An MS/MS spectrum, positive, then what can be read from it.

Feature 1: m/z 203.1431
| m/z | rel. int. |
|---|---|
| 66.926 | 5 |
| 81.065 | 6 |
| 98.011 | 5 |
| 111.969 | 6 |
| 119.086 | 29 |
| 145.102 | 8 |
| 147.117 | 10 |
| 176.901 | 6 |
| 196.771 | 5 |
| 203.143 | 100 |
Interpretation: Ion formula C14H19O+; adduct and structure open. Estimated probability 0.96. It comes off at 18.5 min.
Structure candidates for C14H18O [M+H]+, most likely first: 2,3,4,5,6,7-hexamethyl-1-benzofuran, Cc1oc2c(C)c(C)c(C)c(C)c2c1C, p=0.05; 3,3,6,8-tetramethyl-2,4-dihydronaphthalen-1-one, Cc1cc(C)c2c(c1)CC(C)(C)CC2=O, p=0.05; not listed, p=0.90
Assigned peaks: 119.086 = C9H11+ (C5H8O lost); 145.102 = C11H13+ (C3H6O lost); 147.117 = C11H15+ (C3H4O lost); 203.143 = C14H19O+ precursor

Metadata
Organism or sample type: Camellia sinensis
Instrument: Thermo Q-Exactive Focus
Sample metadata: material: dark tea leaves; time: 8 years storage; factory: Guangxi Wuzhou Maosheng Tea Industry Co. Ltd; treatment: Liubao tea
Dataset: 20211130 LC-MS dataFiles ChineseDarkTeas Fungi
